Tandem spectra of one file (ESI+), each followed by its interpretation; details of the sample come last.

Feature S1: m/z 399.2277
mz:110.0965 ab:7 (C7H12N+)
mz:174.0913 ab:56 (C11H12NO+)
mz:175.0949 ab:8
mz:200.1079 ab:7 (C13H14NO+)
mz:226.1440 ab:15 (C12H20NO3+)
mz:229.0966 ab:6
mz:238.1436 ab:13 (C13H20NO3+)
mz:367.2007 ab:7 (C22H27N2O3+ (loss of CH4O))
mz:397.2120 ab:19
mz:399.2277 ab:100 (C23H31N2O4+ precursor)
Assignment: Level 3: C23H30N2O4 | [M+H]+ | Mitragynine or isomer | CCC1CN2CCc3c([nH]c4cccc(OC)c34)C2CC1C(=COC)C(=O)OC. Belongs to Alkaloids and derivatives / Corynanthean-type alkaloids. RT 1772 s.

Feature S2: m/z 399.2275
mz:110.0965 ab:9 (C7H12N+)
mz:174.0913 ab:53 (C11H12NO+)
mz:175.0946 ab:9
mz:200.1063 ab:8 (C13H14NO+)
mz:226.1435 ab:14 (C12H20NO3+)
mz:238.1431 ab:14 (C13H20NO3+)
mz:255.1498 ab:6 (C16H19N2O+)
mz:367.2010 ab:6 (C22H27N2O3+ (loss of CH4O))
mz:397.2123 ab:23
mz:399.2275 ab:100 (C23H31N2O4+ precursor)
Assignment: Tentative: Mitragynine (C23H30N2O4, [M+H]+), CCC1CN2CCc3c([nH]c4cccc(OC)c34)C2CC1C(=COC)C(=O)OC, or a close isomer. Compound class: Alkaloids and derivatives > Corynanthean-type alkaloids. RT 1765 s.

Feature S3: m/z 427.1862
mz:166.0858 ab:8 (C9H12NO2+)
mz:174.0910 ab:14 (C11H12NO+)
mz:200.0705 ab:26 (C12H10NO2+)
mz:201.1018 ab:9 (C12H13N2O+)
mz:229.0969 ab:100 (C13H13N2O2+)
mz:230.1000 ab:16
mz:339.1696 ab:9 (C20H23N2O3+ (loss of C3H4O3))
mz:367.1637 ab:9 (C21H23N2O4+ (loss of C2H4O2))
mz:395.1591 ab:9 (C22H23N2O5+ (loss of CH4O))
mz:427.1859 ab:14 (C23H27N2O6+ precursor)
Assignment: Likely formula C23H26N2O6 ([M+H]+, ion C23H27N2O6+). Confidence 0.96. RT 1758 s.

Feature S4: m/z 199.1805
mz:57.0704 ab:2
mz:72.0447 ab:6 (C3H6NO+)
mz:74.0967 ab:100 (C4H12N+)
mz:75.1001 ab:5
mz:83.0858 ab:5 (C6H11+)
mz:100.0758 ab:31 (C5H10NO+ (loss of C6H13N))
mz:114.0550 ab:10
mz:117.1022 ab:2
mz:158.1538 ab:4 (C9H20NO+ (loss of C2H3N))
mz:199.1804 ab:45 (C11H23N2O+ precursor)
Assignment: Likely formula C11H22N2O ([M+H]+, ion C11H23N2O+). Likely class: Organic carbonic acids and derivatives. Confidence 0.95. RT 1779 s.
Candidates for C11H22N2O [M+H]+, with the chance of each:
3-cyclohexyl-1,1-diethylurea, CCN(CC)C(=O)NC1CCCCC1 (20%)
none of these (80%)

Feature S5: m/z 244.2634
mz:57.0703 ab:13 (C4H9+)
mz:62.0605 ab:100 (C2H8NO+)
mz:71.0859 ab:10 (C5H11+)
mz:85.1015 ab:7 (C6H13+)
mz:95.0857 ab:5 (C7H11+)
mz:109.1013 ab:3
mz:226.2160 ab:5
mz:226.2523 ab:4 (C15H32N+ (loss of H2O))
mz:227.2000 ab:11
mz:244.2634 ab:91 (C15H34NO+ precursor)
Assignment: Likely formula C15H33NO ([M+H]+, ion C15H34NO+). Confidence 0.94. RT 1772 s.
Candidates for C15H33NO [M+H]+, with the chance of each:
2-(tridecan-2-ylamino)ethanol, CCCCCCCCCCCC(C)NCCO (10%)
none of these (90%)

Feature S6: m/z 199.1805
mz:57.0703 ab:2
mz:72.0447 ab:7 (C3H6NO+)
mz:74.0967 ab:100 (C4H12N+)
mz:75.1000 ab:5
mz:83.0857 ab:5 (C6H11+)
mz:100.0758 ab:32 (C5H10NO+ (loss of C6H13N))
mz:114.0550 ab:10
mz:117.1025 ab:2
mz:158.1538 ab:4
mz:199.1804 ab:42 (C11H23N2O+ precursor)
Assignment: Likely formula C11H22N2O ([M+H]+, ion C11H23N2O+). Likely class: Organic carbonic acids and derivatives. Confidence 0.94. RT 1783 s.
Candidates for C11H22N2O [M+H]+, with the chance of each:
3-cyclohexyl-1,1-diethylurea, CCN(CC)C(=O)NC1CCCCC1 (20%)
none of these (80%)

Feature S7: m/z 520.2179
mz:69.0703 ab:37 (C5H9+)
mz:149.0231 ab:65 (C8H5O3+)
mz:163.0387 ab:100 (C9H7O3+)
mz:193.0494 ab:37 (C10H9O4+)
mz:249.1120 ab:73 (C14H17O4+)
mz:323.1483 ab:37 (C17H23O6+)
mz:415.1381 ab:30 (C22H23O8+)
mz:441.1541 ab:66 (C24H25O8+ (loss of C2H9NO2))
mz:442.1569 ab:17
mz:503.1902 ab:28 (C26H31O10+ (loss of NH3))
Assignment: Likely formula C26H30O10 ([M+NH4]+, ion C26H34NO10+). Confidence 0.98. RT 1782 s.

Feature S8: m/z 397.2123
mz:174.0914 ab:49 (C11H12NO+)
mz:200.1069 ab:9 (C13H14NO+)
mz:226.1433 ab:9 (C12H20NO3+)
mz:227.1182 ab:8 (C14H15N2O+)
mz:238.1438 ab:11 (C13H20NO3+)
mz:255.1489 ab:6 (C16H19N2O+)
mz:281.1645 ab:9 (C18H21N2O+)
mz:381.1787 ab:8
mz:395.1967 ab:15
mz:397.2123 ab:100 (C23H29N2O4+ precursor)
Assignment: Likely formula C23H28N2O4 ([M+H]+, ion C23H29N2O4+). Confidence 0.95. RT 1788 s.
Candidates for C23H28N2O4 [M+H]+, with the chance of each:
Paynantheine, C=CC1CN2CCc3c([nH]c4cccc(OC)c34)C2CC1C(=COC)C(=O)OC (46%)
none of these (54%)

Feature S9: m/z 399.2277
mz:110.0966 ab:10 (C7H12N+)
mz:174.0912 ab:53 (C11H12NO+)
mz:175.0949 ab:9
mz:200.1067 ab:5 (C13H14NO+)
mz:226.1438 ab:17 (C12H20NO3+)
mz:229.0970 ab:6
mz:238.1436 ab:15 (C13H20NO3+)
mz:367.2020 ab:7 (C22H27N2O3+ (loss of CH4O))
mz:397.2122 ab:20
mz:399.2275 ab:100 (C23H31N2O4+ precursor)
Assignment: C23H30N2O4, [M+H]+: Mitragynine or an isomer (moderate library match). CCC1CN2CCc3c([nH]c4cccc(OC)c34)C2CC1C(=COC)C(=O)OC. Belongs to Corynanthean-type alkaloids. RT 1768 s.

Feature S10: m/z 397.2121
mz:174.0912 ab:45 (C11H12NO+)
mz:200.1077 ab:7 (C13H14NO+)
mz:226.1439 ab:12 (C12H20NO3+)
mz:227.1180 ab:10 (C14H15N2O+)
mz:238.1436 ab:11 (C13H20NO3+)
mz:255.1491 ab:6 (C16H19N2O+)
mz:281.1640 ab:11 (C18H21N2O+)
mz:381.1801 ab:8 (C22H25N2O4+ (loss of CH4))
mz:395.1975 ab:16
mz:397.2121 ab:100 (C23H29N2O4+ precursor)
Assignment: Likely formula C23H28N2O4 ([M+H]+, ion C23H29N2O4+). Confidence 0.95. RT 1759 s.
Candidates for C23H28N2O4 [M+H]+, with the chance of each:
Paynantheine, C=CC1CN2CCc3c([nH]c4cccc(OC)c34)C2CC1C(=COC)C(=O)OC (46%)
none of these (54%)

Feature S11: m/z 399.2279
mz:110.0967 ab:9 (C7H12N+)
mz:174.0912 ab:67 (C11H12NO+)
mz:175.0947 ab:11
mz:200.1074 ab:6 (C13H14NO+)
mz:226.1436 ab:15 (C12H20NO3+)
mz:229.0976 ab:5
mz:238.1438 ab:15 (C13H20NO3+)
mz:367.2023 ab:8 (C22H27N2O3+ (loss of CH4O))
mz:397.2121 ab:21
mz:399.2281 ab:100 (C23H31N2O4+ precursor)
Assignment: Level 3: C23H30N2O4 | [M+H]+ | Mitragynine or isomer | CCC1CN2CCc3c([nH]c4cccc(OC)c34)C2CC1C(=COC)C(=O)OC. Compound class: Alkaloids and derivatives / Corynanthean-type alkaloids. RT 1776 s.

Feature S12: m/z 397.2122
mz:110.0967 ab:7 (C7H12N+)
mz:174.0912 ab:66 (C11H12NO+)
mz:200.1078 ab:6 (C13H14NO+)
mz:226.1437 ab:13 (C12H20NO3+)
mz:227.1176 ab:10 (C14H15N2O+)
mz:238.1440 ab:12 (C13H20NO3+)
mz:281.1649 ab:11 (C18H21N2O+)
mz:381.1794 ab:11 (C22H25N2O4+ (loss of CH4))
mz:395.1966 ab:19
mz:397.2121 ab:100 (C23H29N2O4+ precursor)
Assignment: Likely formula C23H28N2O4 ([M+H]+, ion C23H29N2O4+). Confidence 0.95. RT 1781 s.
Candidates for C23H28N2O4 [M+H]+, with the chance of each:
Paynantheine, C=CC1CN2CCc3c([nH]c4cccc(OC)c34)C2CC1C(=COC)C(=O)OC (46%)
none of these (54%)

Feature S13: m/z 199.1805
mz:57.0704 ab:2
mz:72.0447 ab:6 (C3H6NO+)
mz:74.0968 ab:100 (C4H12N+)
mz:75.1001 ab:5
mz:83.0858 ab:5 (C6H11+)
mz:100.0758 ab:33 (C5H10NO+ (loss of C6H13N))
mz:114.0550 ab:10
mz:117.1024 ab:3
mz:158.1538 ab:4
mz:199.1804 ab:46 (C11H23N2O+ precursor)
Assignment: Likely formula C11H22N2O ([M+H]+, ion C11H23N2O+). Likely class: Organic carbonic acids and derivatives. Confidence 0.94. RT 1770 s.
Candidates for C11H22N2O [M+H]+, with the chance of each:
3-cyclohexyl-1,1-diethylurea, CCN(CC)C(=O)NC1CCCCC1 (20%)
none of these (80%)

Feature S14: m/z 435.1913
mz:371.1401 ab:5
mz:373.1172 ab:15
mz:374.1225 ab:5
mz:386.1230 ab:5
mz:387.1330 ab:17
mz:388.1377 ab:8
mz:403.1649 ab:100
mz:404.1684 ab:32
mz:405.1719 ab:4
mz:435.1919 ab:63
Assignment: No annotation. RT 1770 s.

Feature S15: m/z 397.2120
mz:174.0913 ab:50 (C11H12NO+)
mz:200.1078 ab:9 (C13H14NO+)
mz:226.1432 ab:11 (C12H20NO3+)
mz:227.1178 ab:10 (C14H15N2O+)
mz:238.1432 ab:12 (C13H20NO3+)
mz:255.1490 ab:15 (C16H19N2O+)
mz:281.1652 ab:10 (C18H21N2O+)
mz:381.1791 ab:9 (C22H25N2O4+ (loss of CH4))
mz:395.1972 ab:15
mz:397.2120 ab:100 (C23H29N2O4+ precursor)
Assignment: Likely formula C23H28N2O4 ([M+H]+, ion C23H29N2O4+). Confidence 0.94. RT 1769 s.
Candidates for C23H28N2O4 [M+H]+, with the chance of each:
Paynantheine, C=CC1CN2CCc3c([nH]c4cccc(OC)c34)C2CC1C(=COC)C(=O)OC (46%)
none of these (54%)

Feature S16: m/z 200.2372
mz:57.0703 ab:5 (C4H9+)
mz:71.0859 ab:3
mz:72.0447 ab:6
mz:74.0967 ab:100 (C4H12N+)
mz:75.1000 ab:5
mz:83.0857 ab:6 (C6H11+)
mz:100.0758 ab:31
mz:114.0550 ab:18
mz:158.1538 ab:4
mz:200.2371 ab:42 (C13H30N+ precursor)
Assignment: Composition C13H30N+; not identified further. Likely class: Organonitrogen compounds. Confidence 0.99. RT 1759 s.

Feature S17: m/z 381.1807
mz:199.0861 ab:11 (C12H11N2O+)
mz:303.1490 ab:3
mz:305.1275 ab:4
mz:319.1076 ab:3
mz:321.1589 ab:12 (C20H21N2O2+ (loss of C2H4O2))
mz:333.1228 ab:4 (C20H17N2O3+ (loss of C2H8O))
mz:349.1542 ab:100 (C21H21N2O3+ (loss of CH4O))
mz:350.1572 ab:25
mz:351.1636 ab:3
mz:381.1812 ab:31 (C22H25N2O4+ precursor)
Assignment: Composition C22H25N2O4+; not identified further. May be an in-source fragment. Confidence 1.00. RT 1761 s.

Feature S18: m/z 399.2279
mz:73.0288 ab:4
mz:110.0965 ab:10 (C7H12N+)
mz:174.0913 ab:56 (C11H12NO+)
mz:175.0952 ab:6
mz:200.1070 ab:5 (C13H14NO+)
mz:226.1437 ab:15 (C12H20NO3+)
mz:238.1434 ab:17 (C13H20NO3+)
mz:367.2019 ab:7 (C22H27N2O3+ (loss of CH4O))
mz:397.2123 ab:24
mz:399.2277 ab:100 (C23H31N2O4+ precursor)
Assignment: C23H30N2O4, [M+H]+: Mitragynine or an isomer (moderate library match). CCC1CN2CCc3c([nH]c4cccc(OC)c34)C2CC1C(=COC)C(=O)OC. Class: Alkaloids and derivatives / Corynanthean-type alkaloids. RT 1787 s.

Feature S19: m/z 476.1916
mz:69.0702 ab:52 (C5H9+)
mz:149.0232 ab:44 (C8H5O3+)
mz:163.0388 ab:100 (C9H7O3+)
mz:193.0494 ab:84 (C10H9O4+)
mz:249.1121 ab:83 (C14H17O4+)
mz:279.1228 ab:81 (C15H19O5+)
mz:280.1260 ab:16
mz:415.1400 ab:27 (C22H23O8+ (loss of C2H7NO))
mz:441.1551 ab:88 (C24H25O8+ (loss of H2O + NH3))
mz:442.1573 ab:25
Assignment: Likely formula C24H26O9 ([M+NH4]+, ion C24H30NO9+). Confidence 0.98. RT 1774 s.
Candidates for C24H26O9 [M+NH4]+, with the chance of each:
COC(=O)c1ccc(C(=O)OCC(C)(C)COC(=O)c2ccc(C(=O)OCCO)cc2)cc1 (in silico) (12%)
none of these (88%)

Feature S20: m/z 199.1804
mz:57.0703 ab:2
mz:72.0447 ab:5 (C3H6NO+)
mz:74.0967 ab:100 (C4H12N+)
mz:75.1001 ab:4
mz:83.0857 ab:6 (C6H11+)
mz:100.0758 ab:31 (C5H10NO+ (loss of C6H13N))
mz:114.0550 ab:11
mz:117.1025 ab:3
mz:158.1535 ab:4
mz:199.1804 ab:43 (C11H23N2O+ precursor)
Assignment: Likely formula C11H22N2O ([M+H]+, ion C11H23N2O+). Likely class: Organic carbonic acids and derivatives. Confidence 0.94. RT 1766 s.
Candidates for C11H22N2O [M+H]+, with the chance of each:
3-cyclohexyl-1,1-diethylurea, CCN(CC)C(=O)NC1CCCCC1 (20%)
none of these (80%)

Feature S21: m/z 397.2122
mz:174.0912 ab:64 (C11H12NO+)
mz:200.1073 ab:8 (C13H14NO+)
mz:224.1272 ab:6 (C12H18NO3+)
mz:226.1434 ab:10 (C12H20NO3+)
mz:227.1179 ab:9 (C14H15N2O+)
mz:238.1440 ab:13 (C13H20NO3+)
mz:281.1638 ab:8 (C18H21N2O+)
mz:381.1811 ab:10 (C22H25N2O4+ (loss of CH4))
mz:395.1967 ab:18
mz:397.2121 ab:100 (C23H29N2O4+ precursor)
Assignment: Likely formula C23H28N2O4 ([M+H]+, ion C23H29N2O4+). Confidence 0.95. RT 1777 s.
Candidates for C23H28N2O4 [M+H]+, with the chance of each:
Paynantheine, C=CC1CN2CCc3c([nH]c4cccc(OC)c34)C2CC1C(=COC)C(=O)OC (46%)
none of these (54%)

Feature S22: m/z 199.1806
mz:57.0703 ab:2
mz:72.0447 ab:6 (C3H6NO+)
mz:74.0967 ab:100 (C4H12N+)
mz:75.1000 ab:5
mz:83.0859 ab:6 (C6H11+)
mz:100.0758 ab:30 (C5H10NO+ (loss of C6H13N))
mz:114.0550 ab:11
mz:117.1023 ab:3
mz:158.1539 ab:4
mz:199.1804 ab:46 (C11H23N2O+ precursor)
Assignment: Likely formula C11H22N2O ([M+H]+, ion C11H23N2O+). Likely class: Organic carbonic acids and derivatives. Confidence 0.94. RT 1786 s.
Candidates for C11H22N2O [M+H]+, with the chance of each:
3-cyclohexyl-1,1-diethylurea, CCN(CC)C(=O)NC1CCCCC1 (20%)
none of these (80%)

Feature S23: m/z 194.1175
mz:58.0655 ab:17 (C3H8N+)
mz:71.9522 ab:14
mz:89.0599 ab:33
mz:107.0491 ab:4 (C7H7O+ (loss of C4H9NO))
mz:112.9785 ab:4
mz:130.9889 ab:8
mz:133.0857 ab:7
mz:135.0439 ab:52 (C8H7O2+ (loss of C3H9N))
mz:136.0473 ab:4
mz:194.1174 ab:100 (C11H16NO2+ precursor)
Assignment: Composition C11H16NO2+; not identified further. Confidence 1.00. RT 1759 s.
Candidates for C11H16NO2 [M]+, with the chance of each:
(4-carboxyphenyl)methyl-trimethylazanium, C[N+](C)(C)Cc1ccc(C(=O)O)cc1 (23%)
none of these (77%)

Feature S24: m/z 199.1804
mz:57.0702 ab:3
mz:72.0446 ab:5 (C3H6NO+)
mz:74.0967 ab:100 (C4H12N+)
mz:75.1001 ab:4
mz:83.0858 ab:5 (C6H11+)
mz:100.0758 ab:32 (C5H10NO+ (loss of C6H13N))
mz:114.0549 ab:10
mz:117.1022 ab:3
mz:158.1536 ab:4
mz:199.1804 ab:43 (C11H23N2O+ precursor)
Assignment: Likely formula C11H22N2O ([M+H]+, ion C11H23N2O+). Likely class: Organic carbonic acids and derivatives. Confidence 0.94. RT 1761 s.
Candidates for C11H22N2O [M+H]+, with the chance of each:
3-cyclohexyl-1,1-diethylurea, CCN(CC)C(=O)NC1CCCCC1 (20%)
none of these (80%)

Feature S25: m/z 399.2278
mz:110.0965 ab:9 (C7H12N+)
mz:115.0389 ab:5
mz:174.0912 ab:63 (C11H12NO+)
mz:175.0947 ab:8
mz:200.1077 ab:6 (C13H14NO+)
mz:226.1440 ab:16 (C12H20NO3+)
mz:238.1438 ab:15 (C13H20NO3+)
mz:367.2010 ab:8 (C22H27N2O3+ (loss of CH4O))
mz:397.2119 ab:25
mz:399.2278 ab:100 (C23H31N2O4+ precursor)
Assignment: C23H30N2O4, [M+H]+: Mitragynine or an isomer (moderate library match). CCC1CN2CCc3c([nH]c4cccc(OC)c34)C2CC1C(=COC)C(=O)OC. Belongs to Alkaloids and derivatives > Corynanthean-type alkaloids. RT 1783 s.

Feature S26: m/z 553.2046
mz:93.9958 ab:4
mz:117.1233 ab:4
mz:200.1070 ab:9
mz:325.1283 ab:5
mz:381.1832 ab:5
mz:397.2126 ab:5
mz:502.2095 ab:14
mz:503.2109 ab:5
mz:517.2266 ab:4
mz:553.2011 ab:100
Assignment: Unassigned. RT 1786 s.

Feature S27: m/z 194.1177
mz:58.0656 ab:16 (C3H8N+)
mz:71.9522 ab:16
mz:89.0599 ab:31
mz:107.0492 ab:4 (C7H7O+ (loss of C4H9NO))
mz:112.9784 ab:3
mz:130.9891 ab:8
mz:133.0858 ab:8
mz:135.0440 ab:54 (C8H7O2+ (loss of C3H9N))
mz:136.0474 ab:5
mz:194.1175 ab:100 (C11H16NO2+ precursor)
Assignment: Composition C11H16NO2+; not identified further. Confidence 1.00. RT 1789 s.
Candidates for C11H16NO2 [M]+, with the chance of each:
(4-carboxyphenyl)methyl-trimethylazanium, C[N+](C)(C)Cc1ccc(C(=O)O)cc1 (23%)
none of these (77%)

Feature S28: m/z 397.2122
mz:174.0912 ab:63 (C11H12NO+)
mz:200.1071 ab:7 (C13H14NO+)
mz:226.1440 ab:10 (C12H20NO3+)
mz:227.1179 ab:9 (C14H15N2O+)
mz:238.1437 ab:11 (C13H20NO3+)
mz:255.1489 ab:7 (C16H19N2O+)
mz:281.1638 ab:9 (C18H21N2O+)
mz:381.1791 ab:10 (C22H25N2O4+ (loss of CH4))
mz:395.1977 ab:15
mz:397.2120 ab:100 (C23H29N2O4+ precursor)
Assignment: Likely formula C23H28N2O4 ([M+H]+, ion C23H29N2O4+). Confidence 0.95. RT 1784 s.
Candidates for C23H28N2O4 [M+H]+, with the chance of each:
Paynantheine, C=CC1CN2CCc3c([nH]c4cccc(OC)c34)C2CC1C(=COC)C(=O)OC (46%)
none of these (54%)

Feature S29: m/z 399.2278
mz:110.0963 ab:11 (C7H12N+)
mz:115.0389 ab:5
mz:174.0912 ab:69 (C11H12NO+)
mz:175.0947 ab:10
mz:200.1071 ab:5 (C13H14NO+)
mz:226.1431 ab:14 (C12H20NO3+)
mz:238.1438 ab:14 (C13H20NO3+)
mz:367.2001 ab:6 (C22H27N2O3+ (loss of CH4O))
mz:397.2116 ab:20
mz:399.2281 ab:100 (C23H31N2O4+ precursor)
Assignment: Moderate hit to Mitragynine, CCC1CN2CCc3c([nH]c4cccc(OC)c34)C2CC1C(=COC)C(=O)OC; C23H30N2O4 as [M+H]+. The formula is firmer than the structure. Belongs to Alkaloids and derivatives / Corynanthean-type alkaloids. RT 1780 s.

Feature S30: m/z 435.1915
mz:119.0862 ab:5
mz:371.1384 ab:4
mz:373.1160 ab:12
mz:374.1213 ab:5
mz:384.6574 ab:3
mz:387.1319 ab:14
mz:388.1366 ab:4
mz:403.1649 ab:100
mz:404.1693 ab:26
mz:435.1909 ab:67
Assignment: No annotation. RT 1778 s.

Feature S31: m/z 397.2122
mz:174.0912 ab:59 (C11H12NO+)
mz:200.1076 ab:8 (C13H14NO+)
mz:226.1436 ab:10 (C12H20NO3+)
mz:227.1180 ab:10 (C14H15N2O+)
mz:238.1440 ab:11 (C13H20NO3+)
mz:255.1497 ab:7 (C16H19N2O+)
mz:281.1650 ab:9 (C18H21N2O+)
mz:381.1796 ab:9 (C22H25N2O4+ (loss of CH4))
mz:395.1966 ab:21
mz:397.2119 ab:100 (C23H29N2O4+ precursor)
Assignment: Likely formula C23H28N2O4 ([M+H]+, ion C23H29N2O4+). Confidence 0.95. RT 1772 s.
Candidates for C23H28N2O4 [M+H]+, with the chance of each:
Paynantheine, C=CC1CN2CCc3c([nH]c4cccc(OC)c34)C2CC1C(=COC)C(=O)OC (46%)
none of these (54%)

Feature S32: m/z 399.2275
mz:110.0964 ab:9 (C7H12N+)
mz:174.0911 ab:56 (C11H12NO+)
mz:175.0950 ab:8
mz:200.1078 ab:5 (C13H14NO+)
mz:226.1432 ab:17 (C12H20NO3+)
mz:229.0969 ab:5
mz:238.1434 ab:14 (C13H20NO3+)
mz:367.2005 ab:7 (C22H27N2O3+ (loss of CH4O))
mz:397.2121 ab:22
mz:399.2273 ab:100 (C23H31N2O4+ precursor)
Assignment: C23H30N2O4, [M+H]+: Mitragynine or an isomer (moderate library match). c1cc(OC)c2c3c([nH]c2c1)C1CC(C(=COC)C(=O)OC)C(CC)CN1CC3. Compound class: Alkaloids and derivatives > Corynanthean-type alkaloids. RT 1760 s.

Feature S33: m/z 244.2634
mz:57.0703 ab:12 (C4H9+)
mz:62.0604 ab:100 (C2H8NO+)
mz:71.0858 ab:10 (C5H11+)
mz:85.1015 ab:5 (C6H13+)
mz:95.0858 ab:7 (C7H11+)
mz:109.1012 ab:4
mz:226.2156 ab:4
mz:226.2522 ab:4
mz:227.1999 ab:12
mz:244.2635 ab:75 (C15H34NO+ precursor)
Assignment: Likely formula C15H33NO ([M+H]+, ion C15H34NO+). Confidence 0.94. RT 1776 s.
Candidates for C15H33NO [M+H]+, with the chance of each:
2-(tridecan-2-ylamino)ethanol, CCCCCCCCCCCC(C)NCCO (10%)
none of these (90%)

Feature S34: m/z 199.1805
mz:57.0703 ab:2
mz:72.0447 ab:6 (C3H6NO+)
mz:74.0967 ab:100 (C4H12N+)
mz:75.1001 ab:4
mz:83.0858 ab:5 (C6H11+)
mz:100.0758 ab:31 (C5H10NO+ (loss of C6H13N))
mz:114.0551 ab:11
mz:117.1023 ab:3
mz:158.1538 ab:4 (C9H20NO+ (loss of C2H3N))
mz:199.1804 ab:42 (C11H23N2O+ precursor)
Assignment: Likely formula C11H22N2O ([M+H]+, ion C11H23N2O+). Likely class: Organic carbonic acids and derivatives. Confidence 0.94. RT 1774 s.
Candidates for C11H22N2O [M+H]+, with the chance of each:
3-cyclohexyl-1,1-diethylurea, CCN(CC)C(=O)NC1CCCCC1 (20%)
none of these (80%)

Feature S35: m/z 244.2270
mz:57.0703 ab:15 (C4H9+)
mz:62.0605 ab:100 (C2H8NO+)
mz:71.0859 ab:10 (C5H11+)
mz:85.1015 ab:6
mz:95.0858 ab:5 (C7H11+)
mz:109.1014 ab:4 (C8H13+)
mz:226.2157 ab:4 (C14H28NO+ (loss of H2O))
mz:226.2530 ab:3
mz:227.1999 ab:10 (C14H27O2+ (loss of NH3))
mz:244.2274 ab:17 (C14H30NO2+ precursor)
Assignment: [M+H]+, C14H29NO2, OCCNC(=O)CCCCCCCCCCC, N-lauroylethanolamine [level 2] Shorthand NAE 12:0. Chain isomers are possible. Compound class: Organonitrogen compounds. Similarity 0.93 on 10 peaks. RT 1771 s.

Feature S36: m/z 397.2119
mz:174.0911 ab:54 (C11H12NO+)
mz:200.1073 ab:9 (C13H14NO+)
mz:226.1439 ab:11 (C12H20NO3+)
mz:227.1178 ab:11 (C14H15N2O+)
mz:238.1437 ab:10 (C13H20NO3+)
mz:255.1494 ab:14 (C16H19N2O+)
mz:281.1643 ab:9 (C18H21N2O+)
mz:381.1804 ab:9 (C22H25N2O4+ (loss of CH4))
mz:395.1975 ab:16
mz:397.2121 ab:100 (C23H29N2O4+ precursor)
Assignment: Likely formula C23H28N2O4 ([M+H]+, ion C23H29N2O4+). Confidence 0.94. RT 1764 s.
Candidates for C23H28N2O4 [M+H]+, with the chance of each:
Paynantheine, C=CC1CN2CCc3c([nH]c4cccc(OC)c34)C2CC1C(=COC)C(=O)OC (46%)
none of these (54%)

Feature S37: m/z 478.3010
mz:69.0702 ab:28 (C5H9+)
mz:101.0597 ab:18 (C5H9O2+)
mz:111.0441 ab:59 (C6H7O2+)
mz:129.0546 ab:33 (C6H9O3+)
mz:143.0701 ab:19 (C7H11O3+)
mz:215.1275 ab:27 (C11H19O4+)
mz:229.1433 ab:100 (C12H21O4+)
mz:301.2003 ab:24 (C16H29O5+)
mz:443.2632 ab:23 (C23H39O8+ (loss of H2O + NH3))
mz:461.2745 ab:16 (C23H41O9+ (loss of NH3))
Assignment: Likely formula C23H40O9 ([M+NH4]+, ion C23H44NO9+). Confidence 0.96. RT 1762 s.

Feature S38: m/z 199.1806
mz:72.0447 ab:6 (C3H6NO+)
mz:74.0968 ab:100 (C4H12N+)
mz:75.1001 ab:4
mz:83.0858 ab:5 (C6H11+)
mz:100.0759 ab:32 (C5H10NO+ (loss of C6H13N))
mz:114.0550 ab:10
mz:117.1021 ab:2
mz:158.1540 ab:4 (C9H20NO+ (loss of C2H3N))
mz:199.1804 ab:44 (C11H23N2O+ precursor)
Assignment: Likely formula C11H22N2O ([M+H]+, ion C11H23N2O+). Likely class: Organic carbonic acids and derivatives. Confidence 0.94. RT 1790 s.
Candidates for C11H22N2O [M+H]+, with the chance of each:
3-cyclohexyl-1,1-diethylurea, CCN(CC)C(=O)NC1CCCCC1 (20%)
none of these (80%)

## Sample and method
Organism or sample type: Mitragyna speciosa
Instrument: Q Exactive Plus
Material: leaf
Strain: red vein
Method: positive mode, Q Exactive Plus
Dataset: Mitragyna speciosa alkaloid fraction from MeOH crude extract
